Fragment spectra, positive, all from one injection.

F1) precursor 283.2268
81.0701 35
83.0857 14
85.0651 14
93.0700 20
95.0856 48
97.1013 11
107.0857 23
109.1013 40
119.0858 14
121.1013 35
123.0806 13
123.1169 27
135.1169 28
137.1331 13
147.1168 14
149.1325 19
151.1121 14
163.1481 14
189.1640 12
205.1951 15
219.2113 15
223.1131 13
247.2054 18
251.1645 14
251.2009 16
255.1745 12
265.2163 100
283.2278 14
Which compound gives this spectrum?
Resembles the [M+H]+ spectrum of FA 18:2;O (m/z 297.2424); the precursor differs by -CH2. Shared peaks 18, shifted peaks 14. So [M+H]+ of C17H30O3. The link is tentative. Observed at 10.1 min.
Fragment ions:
- 81.0701 C6H9+
- 83.0857 C6H11+
- 85.0651 C5H9O+
- 93.0700 C7H9+
- 95.0856 C7H11+
- 97.1013 C7H13+
- 107.0857 C8H11+
- 109.1013 C8H13+
- 119.0858 C9H11+
- 121.1013 C9H13+
- 123.1169 C9H15+
- 135.1169 C10H15+
- 137.1331 C10H17+
- 147.1168 C11H15+
- 149.1325 C11H17+
- 151.1121 C10H15O+
- 163.1481 C12H19+
- 219.2113 C16H27+ loss of CH2O2 + H2O
- 247.2054 C17H27O+ loss of 2 H2O
- 265.2163 C17H29O2+ loss of H2O
- 283.2278 precursor

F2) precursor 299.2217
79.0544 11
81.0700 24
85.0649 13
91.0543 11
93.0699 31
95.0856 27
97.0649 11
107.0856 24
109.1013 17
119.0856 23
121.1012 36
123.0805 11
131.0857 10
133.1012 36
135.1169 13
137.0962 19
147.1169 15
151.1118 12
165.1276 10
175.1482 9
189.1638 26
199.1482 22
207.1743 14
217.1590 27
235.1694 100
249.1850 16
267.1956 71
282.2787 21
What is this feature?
Ion C17H31O4+, likely [M+H]+ of C17H30O4; structure open. Estimated probability 0.90. Observed at 10.1 min.
Fragment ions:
- 79.0544 C6H7+
- 81.0700 C6H9+
- 85.0649 C5H9O+
- 91.0543 C7H7+
- 93.0699 C7H9+
- 95.0856 C7H11+
- 97.0649 C6H9O+
- 107.0856 C8H11+
- 109.1013 C8H13+
- 119.0856 C9H11+
- 121.1012 C9H13+
- 123.0805 C8H11O+
- 131.0857 C10H11+
- 133.1012 C10H13+
- 135.1169 C10H15+
- 137.0962 C9H13O+
- 147.1169 C11H15+
- 151.1118 C10H15O+
- 165.1276 C11H17O+
- 189.1638 C14H21+
- 199.1482 C15H19+
- 207.1743 C14H23O+ loss of C3H8O3
- 217.1590 C15H21O+ loss of C2H10O3
- 235.1694 C15H23O2+ loss of C2H8O2
- 249.1850 C16H25O2+ loss of CH6O2
- 267.1956 C16H27O3+ loss of CH4O

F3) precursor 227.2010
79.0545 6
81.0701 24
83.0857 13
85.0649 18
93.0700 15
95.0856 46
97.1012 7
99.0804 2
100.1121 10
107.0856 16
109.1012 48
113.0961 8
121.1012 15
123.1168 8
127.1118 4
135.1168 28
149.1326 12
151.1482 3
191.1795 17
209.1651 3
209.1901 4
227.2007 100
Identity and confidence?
Ion C14H27O2+, likely [M+H]+ of C14H26O2; structure open. Estimated probability 0.95. Observed at 10.1 min.
Fragment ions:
- 79.0545 C6H7+
- 81.0701 C6H9+
- 83.0857 C6H11+
- 85.0649 C5H9O+
- 93.0700 C7H9+
- 95.0856 C7H11+
- 97.1012 C7H13+
- 99.0804 C6H11O+
- 107.0856 C8H11+
- 109.1012 C8H13+
- 113.0961 C7H13O+
- 121.1012 C9H13+
- 123.1168 C9H15+
- 127.1118 C8H15O+
- 149.1326 C11H17+ loss of C3H10O2
- 151.1482 C11H19+ loss of C3H8O2
- 191.1795 C14H23+ loss of 2 H2O
- 209.1901 C14H25O+ loss of H2O
- 227.2007 precursor

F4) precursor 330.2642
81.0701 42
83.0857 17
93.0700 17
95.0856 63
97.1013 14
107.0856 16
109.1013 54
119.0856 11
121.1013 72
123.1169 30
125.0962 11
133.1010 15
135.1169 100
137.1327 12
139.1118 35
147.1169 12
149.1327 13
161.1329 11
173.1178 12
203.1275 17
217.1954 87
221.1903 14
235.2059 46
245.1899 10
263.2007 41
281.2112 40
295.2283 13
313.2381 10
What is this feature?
Level 3: related to the [M+NH4]+ ion of Nephrosteranic acid, CCCCCCCCCCCC1OC(=O)C(C)C1C(=O)O, with +CH2 (+14.0157 Da). (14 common, 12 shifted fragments) Formula C18H32O4, [M+NH4]+. Treat the relationship as a lead only. Observed at 10.1 min.
Fragment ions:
- 81.0701 C6H9+
- 83.0857 C6H11+
- 93.0700 C7H9+
- 95.0856 C7H11+
- 97.1013 C7H13+
- 107.0856 C8H11+
- 109.1013 C8H13+
- 119.0856 C9H11+
- 121.1013 C9H13+
- 123.1169 C9H15+
- 133.1010 C10H13+
- 135.1169 C10H15+
- 137.1327 C10H17+
- 147.1169 C11H15+
- 149.1327 C11H17+
- 161.1329 C12H17+
- 217.1954 C16H25+
- 235.2059 C16H27O+ loss of C2H9NO3
- 245.1899 C17H25O+ loss of CH11NO3
- 263.2007 C17H27O2+ loss of CH9NO2
- 281.2112 C17H29O3+ loss of CH7NO
- 313.2381 C18H33O4+ loss of NH3

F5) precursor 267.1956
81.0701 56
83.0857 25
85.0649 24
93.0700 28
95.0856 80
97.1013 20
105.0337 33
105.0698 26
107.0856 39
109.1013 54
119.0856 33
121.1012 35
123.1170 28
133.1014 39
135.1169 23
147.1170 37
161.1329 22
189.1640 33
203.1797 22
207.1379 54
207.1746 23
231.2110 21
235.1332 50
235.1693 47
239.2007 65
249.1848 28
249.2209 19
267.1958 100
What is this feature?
The ion is C16H27O3+. Estimated probability 1.00. Observed at 10.1 min.
Fragment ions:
- 81.0701 C6H9+
- 83.0857 C6H11+
- 85.0649 C5H9O+
- 93.0700 C7H9+
- 95.0856 C7H11+
- 97.1013 C7H13+
- 105.0337 C7H5O+
- 105.0698 C8H9+
- 107.0856 C8H11+
- 109.1013 C8H13+
- 119.0856 C9H11+
- 121.1012 C9H13+
- 123.1170 C9H15+
- 133.1014 C10H13+
- 135.1169 C10H15+
- 147.1170 C11H15+
- 161.1329 C12H17+
- 189.1640 C14H21+ loss of C2H6O3
- 203.1797 C15H23+ loss of CH2O2 + H2O
- 207.1379 C13H19O2+ loss of C3H8O
- 207.1746 C14H23O+ loss of C2H4O2
- 235.1693 C15H23O2+ loss of CH4O
- 239.2007 C15H27O2+ loss of CO
- 249.1848 C16H25O2+ loss of H2O
- 267.1958 precursor

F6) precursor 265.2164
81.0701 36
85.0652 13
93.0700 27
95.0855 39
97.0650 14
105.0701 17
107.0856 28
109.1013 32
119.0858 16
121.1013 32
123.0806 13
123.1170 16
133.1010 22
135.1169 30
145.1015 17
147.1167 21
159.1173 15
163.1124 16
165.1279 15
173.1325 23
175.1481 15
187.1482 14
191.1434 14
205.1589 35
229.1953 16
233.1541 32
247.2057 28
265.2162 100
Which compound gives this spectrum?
The ion is C17H29O2+. Estimated probability 1.00. Observed at 10.1 min.
Fragment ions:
- 81.0701 C6H9+
- 85.0652 C5H9O+
- 93.0700 C7H9+
- 95.0855 C7H11+
- 97.0650 C6H9O+
- 105.0701 C8H9+
- 107.0856 C8H11+
- 109.1013 C8H13+
- 119.0858 C9H11+
- 121.1013 C9H13+
- 123.0806 C8H11O+
- 123.1170 C9H15+
- 133.1010 C10H13+
- 135.1169 C10H15+
- 145.1015 C11H13+
- 147.1167 C11H15+
- 163.1124 C11H15O+
- 165.1279 C11H17O+
- 175.1481 C13H19+ loss of C4H10O2
- 187.1482 C14H19+ loss of C3H10O2
- 191.1434 C13H19O+ loss of C4H10O
- 205.1589 C14H21O+ loss of C3H8O
- 229.1953 C17H25+ loss of 2 H2O
- 247.2057 C17H27O+ loss of H2O
- 265.2162 precursor

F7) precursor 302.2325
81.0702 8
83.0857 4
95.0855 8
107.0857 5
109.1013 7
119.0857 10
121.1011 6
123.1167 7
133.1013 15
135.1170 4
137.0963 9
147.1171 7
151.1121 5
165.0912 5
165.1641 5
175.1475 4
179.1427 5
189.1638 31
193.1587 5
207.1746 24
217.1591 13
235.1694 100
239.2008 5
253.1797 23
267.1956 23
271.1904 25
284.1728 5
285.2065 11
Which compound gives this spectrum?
The ion is C16H32NO4+. Estimated probability 1.00. Observed at 10.1 min.
Fragment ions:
- 81.0702 C6H9+
- 83.0857 C6H11+
- 95.0855 C7H11+
- 107.0857 C8H11+
- 109.1013 C8H13+
- 119.0857 C9H11+
- 121.1011 C9H13+
- 123.1167 C9H15+
- 133.1013 C10H13+
- 135.1170 C10H15+
- 137.0963 C9H13O+
- 147.1171 C11H15+
- 151.1121 C10H15O+
- 165.0912 C10H13O2+
- 165.1641 C12H21+
- 175.1475 C13H19+
- 189.1638 C14H21+
- 193.1587 C13H21O+
- 207.1746 C14H23O+ loss of C2H9NO3
- 217.1591 C15H21O+ loss of CH11NO3
- 235.1694 C15H23O2+ loss of CH9NO2
- 239.2008 C15H27O2+ loss of CH5NO2
- 253.1797 C15H25O3+ loss of CH7NO
- 267.1956 C16H27O3+ loss of H2O + NH3
- 271.1904 C15H27O4+ loss of CH5N
- 285.2065 C16H29O4+ loss of NH3

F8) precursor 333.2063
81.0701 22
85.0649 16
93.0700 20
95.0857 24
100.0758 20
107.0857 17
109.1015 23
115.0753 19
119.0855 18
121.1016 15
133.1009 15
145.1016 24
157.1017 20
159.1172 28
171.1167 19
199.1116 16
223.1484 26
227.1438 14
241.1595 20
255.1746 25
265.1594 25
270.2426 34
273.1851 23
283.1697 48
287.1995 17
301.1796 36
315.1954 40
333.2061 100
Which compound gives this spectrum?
The ion is C20H29O4+. Estimated probability 0.99. Observed at 10.1 min.
Fragment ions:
- 81.0701 C6H9+
- 85.0649 C5H9O+
- 93.0700 C7H9+
- 95.0857 C7H11+
- 107.0857 C8H11+
- 109.1015 C8H13+
- 115.0753 C6H11O2+
- 119.0855 C9H11+
- 121.1016 C9H13+
- 133.1009 C10H13+
- 145.1016 C11H13+
- 157.1017 C12H13+
- 159.1172 C12H15+
- 171.1167 C13H15+
- 199.1116 C14H15O+
- 223.1484 C17H19+
- 227.1438 C16H19O+
- 241.1595 C17H21O+ loss of C3H8O3
- 255.1746 C18H23O+ loss of C2H6O3
- 265.1594 C19H21O+ loss of CH8O3
- 273.1851 C18H25O2+ loss of C2H4O2
- 283.1697 C19H23O2+ loss of CH6O2
- 287.1995 C19H27O2+ loss of CH2O2
- 301.1796 C19H25O3+ loss of CH4O
- 315.1954 C20H27O3+ loss of H2O
- 333.2061 precursor

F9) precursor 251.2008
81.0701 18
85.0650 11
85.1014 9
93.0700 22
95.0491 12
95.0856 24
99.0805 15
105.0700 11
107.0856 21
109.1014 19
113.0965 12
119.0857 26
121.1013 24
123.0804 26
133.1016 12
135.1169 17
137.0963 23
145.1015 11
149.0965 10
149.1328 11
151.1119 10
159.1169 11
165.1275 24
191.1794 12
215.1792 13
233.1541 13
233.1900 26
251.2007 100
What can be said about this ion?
The ion is C16H27O2+. Estimated probability 0.99. Observed at 10.2 min.
Fragment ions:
- 81.0701 C6H9+
- 85.0650 C5H9O+
- 85.1014 C6H13+
- 93.0700 C7H9+
- 95.0491 C6H7O+
- 95.0856 C7H11+
- 99.0805 C6H11O+
- 105.0700 C8H9+
- 107.0856 C8H11+
- 109.1014 C8H13+
- 113.0965 C7H13O+
- 119.0857 C9H11+
- 121.1013 C9H13+
- 123.0804 C8H11O+
- 133.1016 C10H13+
- 135.1169 C10H15+
- 137.0963 C9H13O+
- 149.0965 C10H13O+
- 149.1328 C11H17+
- 151.1119 C10H15O+
- 165.1275 C11H17O+ loss of C5H10O
- 191.1794 C14H23+ loss of C2H4O2
- 215.1792 C16H23+ loss of 2 H2O
- 233.1900 C16H25O+ loss of H2O
- 251.2007 precursor

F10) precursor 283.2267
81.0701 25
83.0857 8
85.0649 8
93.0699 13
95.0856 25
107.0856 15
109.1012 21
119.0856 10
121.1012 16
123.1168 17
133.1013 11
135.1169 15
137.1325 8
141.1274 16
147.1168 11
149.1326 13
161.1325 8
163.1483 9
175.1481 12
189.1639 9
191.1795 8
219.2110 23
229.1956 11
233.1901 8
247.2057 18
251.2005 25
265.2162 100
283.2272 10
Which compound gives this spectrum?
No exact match. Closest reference: FA 18:2;O ([M+H]+ 297.2424), shifted by -14.0157 (-CH2). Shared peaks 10, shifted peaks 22. Likely C17H30O3, observed as [M+H]+. The scaffold is a hypothesis. Observed at 10.2 min.
Fragment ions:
- 81.0701 C6H9+
- 83.0857 C6H11+
- 85.0649 C5H9O+
- 93.0699 C7H9+
- 95.0856 C7H11+
- 107.0856 C8H11+
- 109.1012 C8H13+
- 119.0856 C9H11+
- 121.1012 C9H13+
- 123.1168 C9H15+
- 133.1013 C10H13+
- 135.1169 C10H15+
- 137.1325 C10H17+
- 147.1168 C11H15+
- 149.1326 C11H17+
- 163.1483 C12H19+
- 219.2110 C16H27+ loss of CH2O2 + H2O
- 229.1956 C17H25+ loss of 3 H2O
- 247.2057 C17H27O+ loss of 2 H2O
- 265.2162 C17H29O2+ loss of H2O
- 283.2272 precursor

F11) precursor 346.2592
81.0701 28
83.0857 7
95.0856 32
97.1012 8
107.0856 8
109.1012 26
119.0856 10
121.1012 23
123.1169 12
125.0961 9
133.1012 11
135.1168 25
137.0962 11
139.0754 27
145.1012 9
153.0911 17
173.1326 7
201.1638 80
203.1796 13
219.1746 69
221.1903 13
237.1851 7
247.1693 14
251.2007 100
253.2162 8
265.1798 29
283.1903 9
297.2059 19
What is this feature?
The ion is C18H36NO5+. Estimated probability 1.00. Observed at 10.3 min.
Fragment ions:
- 81.0701 C6H9+
- 83.0857 C6H11+
- 95.0856 C7H11+
- 97.1012 C7H13+
- 107.0856 C8H11+
- 109.1012 C8H13+
- 119.0856 C9H11+
- 121.1012 C9H13+
- 123.1169 C9H15+
- 125.0961 C8H13O+
- 133.1012 C10H13+
- 135.1168 C10H15+
- 137.0962 C9H13O+
- 139.0754 C8H11O2+
- 145.1012 C11H13+
- 153.0911 C9H13O2+
- 173.1326 C13H17+
- 201.1638 C15H21+
- 203.1796 C15H23+
- 219.1746 C15H23O+
- 221.1903 C15H25O+
- 237.1851 C15H25O2+
- 247.1693 C16H23O2+ loss of C2H13NO3
- 251.2007 C16H27O2+ loss of C2H9NO3
- 253.2162 C16H29O2+ loss of C2H7NO3
- 265.1798 C16H25O3+ loss of C2H11NO2
- 283.1903 C16H27O4+ loss of C2H9NO
- 297.2059 C17H29O4+ loss of CH7NO

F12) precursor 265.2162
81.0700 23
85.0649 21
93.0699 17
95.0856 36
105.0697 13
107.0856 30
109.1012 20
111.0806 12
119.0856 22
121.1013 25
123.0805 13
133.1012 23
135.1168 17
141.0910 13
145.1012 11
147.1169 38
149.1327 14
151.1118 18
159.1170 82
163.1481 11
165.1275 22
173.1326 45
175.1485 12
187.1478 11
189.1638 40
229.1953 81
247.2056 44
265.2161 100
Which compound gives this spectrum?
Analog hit: 5-hydroxyculmorin | CC1(C)C(O)CCC2(C)C3C(O)CC2(C)C(O)C31 | [M+H-H2O]+ | delta +28.0313 | +C2H4. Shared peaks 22, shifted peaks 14. That gives C17H29O2+. The scaffold is a hypothesis. Co-elutes with F10, which gives this ion as a fragment: possibly formed in the source. Observed at 10.3 min.
Fragment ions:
- 81.0700 C6H9+
- 85.0649 C5H9O+
- 93.0699 C7H9+
- 95.0856 C7H11+
- 105.0697 C8H9+
- 107.0856 C8H11+
- 109.1012 C8H13+
- 111.0806 C7H11O+
- 119.0856 C9H11+
- 121.1013 C9H13+
- 123.0805 C8H11O+
- 133.1012 C10H13+
- 135.1168 C10H15+
- 145.1012 C11H13+
- 147.1169 C11H15+
- 149.1327 C11H17+
- 151.1118 C10H15O+
- 163.1481 C12H19+
- 165.1275 C11H17O+
- 175.1485 C13H19+ loss of C4H10O2
- 187.1478 C14H19+ loss of C3H10O2
- 189.1638 C14H21+ loss of C3H8O2
- 229.1953 C17H25+ loss of 2 H2O
- 247.2056 C17H27O+ loss of H2O
- 265.2161 precursor

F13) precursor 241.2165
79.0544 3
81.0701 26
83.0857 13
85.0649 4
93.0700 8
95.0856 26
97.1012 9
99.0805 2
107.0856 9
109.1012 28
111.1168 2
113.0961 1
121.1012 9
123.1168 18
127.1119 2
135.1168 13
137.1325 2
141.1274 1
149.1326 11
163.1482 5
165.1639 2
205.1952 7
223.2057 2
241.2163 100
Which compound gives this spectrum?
The ion is C15H29O2+. Estimated probability 1.00. Observed at 10.3 min.
Fragment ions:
- 79.0544 C6H7+
- 81.0701 C6H9+
- 83.0857 C6H11+
- 85.0649 C5H9O+
- 93.0700 C7H9+
- 95.0856 C7H11+
- 97.1012 C7H13+
- 99.0805 C6H11O+
- 107.0856 C8H11+
- 109.1012 C8H13+
- 111.1168 C8H15+
- 113.0961 C7H13O+
- 121.1012 C9H13+
- 123.1168 C9H15+
- 127.1119 C8H15O+
- 137.1325 C10H17+
- 141.1274 C9H17O+
- 163.1482 C12H19+ loss of C3H10O2
- 165.1639 C12H21+ loss of C3H8O2
- 205.1952 C15H25+ loss of 2 H2O
- 223.2057 C15H27O+ loss of H2O
- 241.2163 precursor

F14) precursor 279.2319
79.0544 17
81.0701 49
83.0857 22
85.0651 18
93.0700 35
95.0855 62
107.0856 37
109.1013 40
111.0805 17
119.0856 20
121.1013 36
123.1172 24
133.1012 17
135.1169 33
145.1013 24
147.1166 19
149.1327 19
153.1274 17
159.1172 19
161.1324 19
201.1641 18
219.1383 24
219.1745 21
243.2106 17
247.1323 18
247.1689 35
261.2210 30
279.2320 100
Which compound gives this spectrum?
The ion is C18H31O2+. Estimated probability 1.00. Observed at 10.3 min.
Fragment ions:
- 79.0544 C6H7+
- 81.0701 C6H9+
- 83.0857 C6H11+
- 85.0651 C5H9O+
- 93.0700 C7H9+
- 95.0855 C7H11+
- 107.0856 C8H11+
- 109.1013 C8H13+
- 111.0805 C7H11O+
- 119.0856 C9H11+
- 121.1013 C9H13+
- 123.1172 C9H15+
- 133.1012 C10H13+
- 135.1169 C10H15+
- 145.1013 C11H13+
- 147.1166 C11H15+
- 149.1327 C11H17+
- 153.1274 C10H17O+
- 161.1324 C12H17+
- 201.1641 C15H21+ loss of C3H10O2
- 219.1745 C15H23O+ loss of C3H8O
- 243.2106 C18H27+ loss of 2 H2O
- 261.2210 C18H29O+ loss of H2O
- 279.2320 precursor

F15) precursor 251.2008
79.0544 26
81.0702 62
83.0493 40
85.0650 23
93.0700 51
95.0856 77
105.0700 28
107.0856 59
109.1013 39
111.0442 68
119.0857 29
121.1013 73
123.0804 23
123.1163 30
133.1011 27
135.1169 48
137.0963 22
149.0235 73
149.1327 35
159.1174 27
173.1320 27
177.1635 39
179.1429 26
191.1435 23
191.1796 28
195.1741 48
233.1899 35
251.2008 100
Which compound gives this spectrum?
The ion is C16H27O2+. Estimated probability 0.99. Observed at 10.3 min.
Fragment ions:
- 79.0544 C6H7+
- 81.0702 C6H9+
- 83.0493 C5H7O+
- 85.0650 C5H9O+
- 93.0700 C7H9+
- 95.0856 C7H11+
- 105.0700 C8H9+
- 107.0856 C8H11+
- 109.1013 C8H13+
- 111.0442 C6H7O2+
- 119.0857 C9H11+
- 121.1013 C9H13+
- 123.0804 C8H11O+
- 123.1163 C9H15+
- 133.1011 C10H13+
- 135.1169 C10H15+
- 137.0963 C9H13O+
- 149.1327 C11H17+
- 173.1320 C13H17+ loss of C3H10O2
- 177.1635 C13H21+ loss of C3H6O2
- 179.1429 C12H19O+ loss of C4H8O
- 191.1435 C13H19O+ loss of C3H8O
- 191.1796 C14H23+ loss of C2H4O2
- 195.1741 C13H23O+ loss of C3H4O
- 233.1899 C16H25O+ loss of H2O
- 251.2008 precursor

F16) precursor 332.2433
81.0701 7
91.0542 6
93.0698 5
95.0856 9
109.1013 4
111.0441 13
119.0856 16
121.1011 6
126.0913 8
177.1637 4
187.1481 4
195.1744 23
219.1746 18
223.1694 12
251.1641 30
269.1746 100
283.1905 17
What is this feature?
Ion C17H34NO5+, likely [M+NH4]+ of C17H30O5; structure open. Estimated probability 0.96. Observed at 10.3 min.
Fragment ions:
- 81.0701 C6H9+
- 91.0542 C7H7+
- 93.0698 C7H9+
- 95.0856 C7H11+
- 109.1013 C8H13+
- 111.0441 C6H7O2+
- 119.0856 C9H11+
- 121.1011 C9H13+
- 177.1637 C13H21+
- 187.1481 C14H19+
- 195.1744 C13H23O+
- 219.1746 C15H23O+
- 223.1694 C14H23O2+
- 251.1641 C15H23O3+ loss of C2H11NO2
- 269.1746 C15H25O4+ loss of C2H9NO
- 283.1905 C16H27O4+ loss of CH7NO

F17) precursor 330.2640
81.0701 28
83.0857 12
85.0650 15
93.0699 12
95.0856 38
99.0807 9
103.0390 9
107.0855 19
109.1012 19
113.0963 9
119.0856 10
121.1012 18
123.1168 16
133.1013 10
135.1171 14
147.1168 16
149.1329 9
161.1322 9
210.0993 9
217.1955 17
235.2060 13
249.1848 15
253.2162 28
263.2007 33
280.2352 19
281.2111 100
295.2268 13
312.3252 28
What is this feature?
Ion C18H36NO4+, likely [M+NH4]+ of C18H32O4; structure open. Estimated probability 0.95. Observed at 10.4 min.
Fragment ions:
- 81.0701 C6H9+
- 83.0857 C6H11+
- 85.0650 C5H9O+
- 93.0699 C7H9+
- 95.0856 C7H11+
- 99.0807 C6H11O+
- 103.0390 C4H7O3+
- 107.0855 C8H11+
- 109.1012 C8H13+
- 113.0963 C7H13O+
- 119.0856 C9H11+
- 121.1012 C9H13+
- 123.1168 C9H15+
- 133.1013 C10H13+
- 135.1171 C10H15+
- 147.1168 C11H15+
- 149.1329 C11H17+
- 161.1322 C12H17+
- 217.1955 C16H25+
- 235.2060 C16H27O+ loss of C2H9NO3
- 249.1848 C16H25O2+ loss of C2H11NO2
- 253.2162 C16H29O2+ loss of C2H7NO2
- 263.2007 C17H27O2+ loss of CH9NO2
- 281.2111 C17H29O3+ loss of CH7NO
- 295.2268 C18H31O3+ loss of H2O + NH3

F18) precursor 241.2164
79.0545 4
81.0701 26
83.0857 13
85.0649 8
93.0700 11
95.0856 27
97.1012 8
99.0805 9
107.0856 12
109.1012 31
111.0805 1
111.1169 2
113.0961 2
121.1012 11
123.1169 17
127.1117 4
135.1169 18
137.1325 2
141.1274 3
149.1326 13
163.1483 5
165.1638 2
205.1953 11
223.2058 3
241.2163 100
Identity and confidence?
The ion is C15H29O2+. Estimated probability 1.00. Observed at 10.4 min.
Fragment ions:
- 79.0545 C6H7+
- 81.0701 C6H9+
- 83.0857 C6H11+
- 85.0649 C5H9O+
- 93.0700 C7H9+
- 95.0856 C7H11+
- 97.1012 C7H13+
- 99.0805 C6H11O+
- 107.0856 C8H11+
- 109.1012 C8H13+
- 111.0805 C7H11O+
- 111.1169 C8H15+
- 113.0961 C7H13O+
- 121.1012 C9H13+
- 123.1169 C9H15+
- 127.1117 C8H15O+
- 137.1325 C10H17+
- 141.1274 C9H17O+
- 163.1483 C12H19+ loss of C3H10O2
- 165.1638 C12H21+ loss of C3H8O2
- 205.1953 C15H25+ loss of 2 H2O
- 223.2058 C15H27O+ loss of H2O
- 241.2163 precursor

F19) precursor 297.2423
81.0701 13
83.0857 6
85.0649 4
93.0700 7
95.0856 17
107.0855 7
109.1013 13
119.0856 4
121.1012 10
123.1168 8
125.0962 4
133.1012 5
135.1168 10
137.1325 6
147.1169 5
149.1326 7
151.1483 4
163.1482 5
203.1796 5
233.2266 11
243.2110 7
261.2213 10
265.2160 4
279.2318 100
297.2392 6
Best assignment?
The ion is C18H33O3+. Estimated probability 1.00. Observed at 10.4 min.
Fragment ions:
- 81.0701 C6H9+
- 83.0857 C6H11+
- 85.0649 C5H9O+
- 93.0700 C7H9+
- 95.0856 C7H11+
- 107.0855 C8H11+
- 109.1013 C8H13+
- 119.0856 C9H11+
- 121.1012 C9H13+
- 123.1168 C9H15+
- 125.0962 C8H13O+
- 133.1012 C10H13+
- 135.1168 C10H15+
- 137.1325 C10H17+
- 147.1169 C11H15+
- 149.1326 C11H17+
- 151.1483 C11H19+
- 163.1482 C12H19+
- 203.1796 C15H23+ loss of C3H10O3
- 233.2266 C17H29+ loss of CH2O2 + H2O
- 243.2110 C18H27+ loss of 3 H2O
- 261.2213 C18H29O+ loss of 2 H2O
- 265.2160 C17H29O2+ loss of CH4O
- 279.2318 C18H31O2+ loss of H2O
- 297.2392 precursor

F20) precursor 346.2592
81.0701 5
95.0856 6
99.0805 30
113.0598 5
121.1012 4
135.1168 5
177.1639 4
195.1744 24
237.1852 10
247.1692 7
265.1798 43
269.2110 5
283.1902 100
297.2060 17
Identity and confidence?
Ion C18H36NO5+, likely [M+NH4]+ of C18H32O5; structure open. Estimated probability 0.97. Observed at 10.4 min.
Fragment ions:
- 81.0701 C6H9+
- 95.0856 C7H11+
- 99.0805 C6H11O+
- 113.0598 C6H9O2+
- 121.1012 C9H13+
- 135.1168 C10H15+
- 177.1639 C13H21+
- 195.1744 C13H23O+
- 237.1852 C15H25O2+
- 247.1692 C16H23O2+ loss of C2H13NO3
- 265.1798 C16H25O3+ loss of C2H11NO2
- 269.2110 C16H29O3+ loss of C2H7NO2
- 283.1902 C16H27O4+ loss of C2H9NO
- 297.2060 C17H29O4+ loss of CH7NO

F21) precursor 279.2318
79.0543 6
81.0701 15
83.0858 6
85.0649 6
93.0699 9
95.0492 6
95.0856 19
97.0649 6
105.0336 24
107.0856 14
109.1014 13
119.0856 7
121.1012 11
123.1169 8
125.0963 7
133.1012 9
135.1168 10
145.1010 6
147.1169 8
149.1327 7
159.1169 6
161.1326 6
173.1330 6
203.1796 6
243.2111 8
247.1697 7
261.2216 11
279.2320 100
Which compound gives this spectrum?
The ion is C18H31O2+. Estimated probability 1.00. Observed at 10.4 min.
Fragment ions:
- 79.0543 C6H7+
- 81.0701 C6H9+
- 83.0858 C6H11+
- 85.0649 C5H9O+
- 93.0699 C7H9+
- 95.0492 C6H7O+
- 95.0856 C7H11+
- 97.0649 C6H9O+
- 105.0336 C7H5O+
- 107.0856 C8H11+
- 109.1014 C8H13+
- 119.0856 C9H11+
- 121.1012 C9H13+
- 123.1169 C9H15+
- 125.0963 C8H13O+
- 133.1012 C10H13+
- 135.1168 C10H15+
- 145.1010 C11H13+
- 147.1169 C11H15+
- 149.1327 C11H17+
- 161.1326 C12H17+
- 203.1796 C15H23+ loss of C3H8O2
- 243.2111 C18H27+ loss of 2 H2O
- 261.2216 C18H29O+ loss of H2O
- 279.2320 precursor

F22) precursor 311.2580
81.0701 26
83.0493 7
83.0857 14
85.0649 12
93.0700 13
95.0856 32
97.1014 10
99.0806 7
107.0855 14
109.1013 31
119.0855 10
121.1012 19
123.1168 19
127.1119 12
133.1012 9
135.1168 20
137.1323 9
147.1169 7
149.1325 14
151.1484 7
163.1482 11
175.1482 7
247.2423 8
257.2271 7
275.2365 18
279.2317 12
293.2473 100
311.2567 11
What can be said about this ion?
Level 3: related to FA 20:2, with +O -CH2 (+1.9793 Da). (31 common, 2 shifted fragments) So [M+H]+ of C19H34O3. The formula is firmer than the structure. Observed at 10.5 min.
Fragment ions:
- 81.0701 C6H9+
- 83.0493 C5H7O+
- 83.0857 C6H11+
- 85.0649 C5H9O+
- 93.0700 C7H9+
- 95.0856 C7H11+
- 97.1014 C7H13+
- 99.0806 C6H11O+
- 107.0855 C8H11+
- 109.1013 C8H13+
- 119.0855 C9H11+
- 121.1012 C9H13+
- 123.1168 C9H15+
- 133.1012 C10H13+
- 135.1168 C10H15+
- 137.1323 C10H17+
- 147.1169 C11H15+
- 149.1325 C11H17+
- 151.1484 C11H19+
- 163.1482 C12H19+
- 275.2365 C19H31O+ loss of 2 H2O
- 293.2473 C19H33O2+ loss of H2O
- 311.2567 precursor

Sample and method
Source given for the study: environmental samples
MS platform: Q Exactive
Sample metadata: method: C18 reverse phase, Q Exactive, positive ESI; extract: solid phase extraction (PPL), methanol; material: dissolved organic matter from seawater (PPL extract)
Project: Lab ETNP 2017 and 2018
Keywords: DOM, marine metabolomes
Accession: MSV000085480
